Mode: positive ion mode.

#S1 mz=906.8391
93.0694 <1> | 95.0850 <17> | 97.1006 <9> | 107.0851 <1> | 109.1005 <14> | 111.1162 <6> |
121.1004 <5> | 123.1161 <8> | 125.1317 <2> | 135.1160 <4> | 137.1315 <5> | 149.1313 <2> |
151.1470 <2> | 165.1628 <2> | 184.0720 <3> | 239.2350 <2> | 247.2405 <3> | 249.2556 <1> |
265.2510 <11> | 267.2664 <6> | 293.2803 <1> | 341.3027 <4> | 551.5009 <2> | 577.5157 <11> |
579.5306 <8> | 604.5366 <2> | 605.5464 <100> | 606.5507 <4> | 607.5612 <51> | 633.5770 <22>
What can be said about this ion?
Lipid: TG 54:1 (C57H108O6, [M+NH4]+). Eluted at 72.0 min.
Fragment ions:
- 95.0850 C7H11+
- 97.1006 C7H13+
- 109.1005 C8H13+
- 111.1162 C8H15+
- 121.1004 C9H13+
- 123.1161 C9H15+
- 135.1160 C10H15+
- 137.1315 C10H17+
- 265.2510 C18H33O+
- 267.2664 C18H35O+
- 577.5157 C37H69O4+
- 579.5306 C37H71O4+
- 605.5464 C39H73O4+
- 607.5612 C39H75O4+
- 633.5770 C41H77O4+

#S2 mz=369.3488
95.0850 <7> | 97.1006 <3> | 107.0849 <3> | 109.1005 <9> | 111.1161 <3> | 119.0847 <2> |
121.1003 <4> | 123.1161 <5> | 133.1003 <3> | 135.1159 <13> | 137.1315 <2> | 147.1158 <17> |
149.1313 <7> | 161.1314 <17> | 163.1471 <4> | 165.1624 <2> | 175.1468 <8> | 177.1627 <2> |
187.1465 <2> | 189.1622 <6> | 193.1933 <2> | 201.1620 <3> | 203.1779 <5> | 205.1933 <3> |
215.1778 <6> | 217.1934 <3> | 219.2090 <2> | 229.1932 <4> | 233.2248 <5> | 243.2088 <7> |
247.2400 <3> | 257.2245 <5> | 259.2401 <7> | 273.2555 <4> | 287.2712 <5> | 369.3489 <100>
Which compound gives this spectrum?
Ion formula C27H45+; adduct and structure open. Class: Steroids and steroid derivatives. Eluted at 73.3 min.
Fragment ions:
- 95.0850 C7H11+
- 97.1006 C7H13+
- 107.0849 C8H11+
- 109.1005 C8H13+
- 111.1161 C8H15+
- 119.0847 C9H11+
- 121.1003 C9H13+
- 123.1161 C9H15+
- 133.1003 C10H13+
- 135.1159 C10H15+
- 137.1315 C10H17+
- 147.1158 C11H15+
- 149.1313 C11H17+
- 161.1314 C12H17+
- 163.1471 C12H19+
- 165.1624 C12H21+
- 175.1468 C13H19+
- 177.1627 C13H21+
- 187.1465 C14H19+
- 189.1622 C14H21+
- 193.1933 C14H25+
- 201.1620 C15H21+
- 203.1779 C15H23+
- 205.1933 C15H25+
- 215.1778 C16H23+
- 217.1934 C16H25+
- 219.2090 C16H27+
- 229.1932 C17H25+
- 233.2248 C17H29+
- 243.2088 C18H27+
- 247.2400 C18H31+
- 257.2245 C19H29+
- 259.2401 C19H31+
- 273.2555 C20H33+ (loss of C7H12)
- 287.2712 C21H35+ (loss of C6H10)
- 369.3489 C27H45+ (precursor)

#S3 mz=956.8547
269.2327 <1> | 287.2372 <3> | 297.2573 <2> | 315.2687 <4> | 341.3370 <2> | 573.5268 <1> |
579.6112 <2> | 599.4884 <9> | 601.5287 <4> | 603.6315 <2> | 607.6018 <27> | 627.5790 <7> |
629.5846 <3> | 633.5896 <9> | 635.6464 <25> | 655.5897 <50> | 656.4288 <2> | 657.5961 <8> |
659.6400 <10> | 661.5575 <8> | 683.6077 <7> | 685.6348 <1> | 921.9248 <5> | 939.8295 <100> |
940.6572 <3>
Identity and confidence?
Ion formula C61H114NO6+; adduct and structure open. Class: Glycerolipids. Eluted at 72.0 min.
Fragment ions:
- 607.6018 C43H77N+•
- 635.6464 C46H83+
- 939.8295 C61H111O6+ (loss of NH3)

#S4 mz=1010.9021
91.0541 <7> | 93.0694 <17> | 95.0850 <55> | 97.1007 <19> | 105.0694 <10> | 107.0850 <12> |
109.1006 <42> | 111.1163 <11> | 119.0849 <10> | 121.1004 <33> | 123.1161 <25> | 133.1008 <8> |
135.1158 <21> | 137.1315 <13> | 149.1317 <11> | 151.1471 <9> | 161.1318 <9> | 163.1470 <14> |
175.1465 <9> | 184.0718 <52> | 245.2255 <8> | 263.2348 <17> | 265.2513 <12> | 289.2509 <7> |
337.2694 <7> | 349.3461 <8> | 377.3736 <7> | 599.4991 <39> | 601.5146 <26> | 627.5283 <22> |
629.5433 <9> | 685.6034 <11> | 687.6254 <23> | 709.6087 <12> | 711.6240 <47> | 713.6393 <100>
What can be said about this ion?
Lipid: TG 62:5 (C65H116O6, [M+NH4]+). Sum composition; the individual chains are not resolved. Eluted at 72.3 min.
Fragment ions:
- 91.0541 C7H7+
- 93.0694 C7H9+
- 95.0850 C7H11+
- 97.1007 C7H13+
- 105.0694 C8H9+
- 107.0850 C8H11+
- 109.1006 C8H13+
- 111.1163 C8H15+
- 119.0849 C9H11+
- 121.1004 C9H13+
- 123.1161 C9H15+
- 133.1008 C10H13+
- 135.1158 C10H15+
- 137.1315 C10H17+
- 149.1317 C11H17+
- 151.1471 C11H19+
- 161.1318 C12H17+
- 163.1470 C12H19+
- 175.1465 C13H19+
- 245.2255 C18H29+
- 263.2348 C18H31O+
- 265.2513 C18H33O+
- 289.2509 C20H33O+
- 599.4991 C39H67O4+
- 601.5146 C39H69O4+
- 627.5283 C41H71O4+
- 687.6254 C45H83O4+
- 709.6087 C47H81O4+
- 711.6240 C47H83O4+
- 713.6393 C47H85O4+

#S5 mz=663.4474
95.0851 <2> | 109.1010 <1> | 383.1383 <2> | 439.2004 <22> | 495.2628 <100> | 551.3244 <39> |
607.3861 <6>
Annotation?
Tris(2,4-di-tert-butylphenyl)phosphate, C42H63O4P, [M+H]+, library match (level 2). SMILES CC(C)(C)c1ccc(OP(=O)(Oc2ccc(C(C)(C)C)cc2C(C)(C)C)Oc2ccc(C(C)(C)C)cc2C(C)(C)C)c(C(C)(C)C)c1. (Organic phosphoric acids and derivatives). Eluted at 72.4 min.
Fragment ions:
- 383.1383 C22H24O4P+
- 439.2004 C26H32O4P+
- 495.2628 C30H40O4P+
- 551.3244 C34H48O4P+
- 607.3861 C38H56O4P+ (loss of C4H8)

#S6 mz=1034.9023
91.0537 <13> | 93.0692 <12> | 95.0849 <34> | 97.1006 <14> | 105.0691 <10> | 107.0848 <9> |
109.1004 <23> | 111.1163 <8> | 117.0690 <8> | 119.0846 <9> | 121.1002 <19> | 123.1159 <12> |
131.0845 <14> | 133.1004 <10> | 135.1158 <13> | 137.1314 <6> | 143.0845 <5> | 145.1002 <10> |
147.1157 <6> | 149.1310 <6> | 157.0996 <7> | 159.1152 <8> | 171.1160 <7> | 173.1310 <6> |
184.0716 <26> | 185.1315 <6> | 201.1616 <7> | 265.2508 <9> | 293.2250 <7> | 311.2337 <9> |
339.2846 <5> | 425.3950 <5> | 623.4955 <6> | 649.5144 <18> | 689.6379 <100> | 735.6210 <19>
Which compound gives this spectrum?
Tentative composition C67H120NO6+. Eluted at 72.5 min.
Fragment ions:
- 91.0537 C7H7+
- 93.0692 C7H9+
- 95.0849 C7H11+
- 97.1006 C7H13+
- 105.0691 C8H9+
- 107.0848 C8H11+
- 109.1004 C8H13+
- 111.1163 C8H15+
- 117.0690 C9H9+
- 119.0846 C9H11+
- 121.1002 C9H13+
- 123.1159 C9H15+
- 131.0845 C10H11+
- 133.1004 C10H13+
- 135.1158 C10H15+
- 137.1314 C10H17+
- 143.0845 C11H11+
- 145.1002 C11H13+
- 147.1157 C11H15+
- 149.1310 C11H17+
- 157.0996 C12H13+
- 159.1152 C12H15+
- 171.1160 C13H15+
- 173.1310 C13H17+
- 184.0716 C9H12O4+•
- 185.1315 C14H17+
- 201.1616 C15H21+
- 265.2508 C18H33O+
- 293.2250 C22H29+
- 311.2337 C22H31O+
- 425.3950 C27H53O3+
- 649.5144 C43H69O4+
- 689.6379 C45H85O4+
- 735.6210 C49H83O4+

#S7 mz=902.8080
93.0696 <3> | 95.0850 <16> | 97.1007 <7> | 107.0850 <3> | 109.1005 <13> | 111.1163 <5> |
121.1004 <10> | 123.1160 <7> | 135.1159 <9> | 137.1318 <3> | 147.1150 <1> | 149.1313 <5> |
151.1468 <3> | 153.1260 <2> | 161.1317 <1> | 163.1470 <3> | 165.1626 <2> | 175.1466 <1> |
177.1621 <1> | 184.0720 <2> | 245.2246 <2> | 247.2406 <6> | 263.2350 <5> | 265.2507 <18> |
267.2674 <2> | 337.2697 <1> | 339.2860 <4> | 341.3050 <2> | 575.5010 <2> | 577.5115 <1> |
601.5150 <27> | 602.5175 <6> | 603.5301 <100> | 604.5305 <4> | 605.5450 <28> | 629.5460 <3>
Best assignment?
[M+NH4]+ of TG 54:3, C57H104O6 (rule-based lipid annotation). Eluted at 72.9 min.
Fragment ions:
- 95.0850 C7H11+
- 97.1007 C7H13+
- 109.1005 C8H13+
- 111.1163 C8H15+
- 121.1004 C9H13+
- 123.1160 C9H15+
- 135.1159 C10H15+
- 149.1313 C11H17+
- 247.2406 C18H31+
- 263.2350 C18H31O+
- 265.2507 C18H33O+
- 339.2860 C21H39O3+
- 601.5150 C39H69O4+
- 603.5301 C39H71O4+
- 605.5450 C39H73O4+

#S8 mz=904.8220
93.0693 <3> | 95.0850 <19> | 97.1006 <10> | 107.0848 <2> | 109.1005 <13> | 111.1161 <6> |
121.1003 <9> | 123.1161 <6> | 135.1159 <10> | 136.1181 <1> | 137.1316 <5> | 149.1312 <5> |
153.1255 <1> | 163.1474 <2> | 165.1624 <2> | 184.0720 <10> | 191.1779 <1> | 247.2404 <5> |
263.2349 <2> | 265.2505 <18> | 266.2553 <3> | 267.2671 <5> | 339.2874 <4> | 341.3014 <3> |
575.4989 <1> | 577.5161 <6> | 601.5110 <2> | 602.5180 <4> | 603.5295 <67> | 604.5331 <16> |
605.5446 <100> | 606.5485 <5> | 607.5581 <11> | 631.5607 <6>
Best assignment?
Level 3: TG 54:2 | C57H106O6 | [M+NH4]+. Sum composition; the individual chains are not resolved. Eluted at 73.2 min.
Fragment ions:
- 95.0850 C7H11+
- 97.1006 C7H13+
- 109.1005 C8H13+
- 111.1161 C8H15+
- 121.1003 C9H13+
- 123.1161 C9H15+
- 135.1159 C10H15+
- 137.1316 C10H17+
- 149.1312 C11H17+
- 247.2404 C18H31+
- 265.2505 C18H33O+
- 267.2671 C18H35O+
- 577.5161 C37H69O4+
- 603.5295 C39H71O4+
- 605.5446 C39H73O4+
- 631.5607 C41H75O4+

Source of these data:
Species: Mus musculus
Preparation in this study: Modified Folch chloroform-methanol-water extraction; lipid layer in methanol; nanoUPLC HSS T3 column, 90 min gradient; Velos Orbitrap, HCD and CID, positive mode.
Study design: Lipidomics of mouse lungs during normal postnatal development, comparing post-natal day 7, day 14 and adult animals. Lipid fractions from a modified Folch extraction were analysed by LC-MS/MS.
Strain: C57BL/6J
Material: lung
Method: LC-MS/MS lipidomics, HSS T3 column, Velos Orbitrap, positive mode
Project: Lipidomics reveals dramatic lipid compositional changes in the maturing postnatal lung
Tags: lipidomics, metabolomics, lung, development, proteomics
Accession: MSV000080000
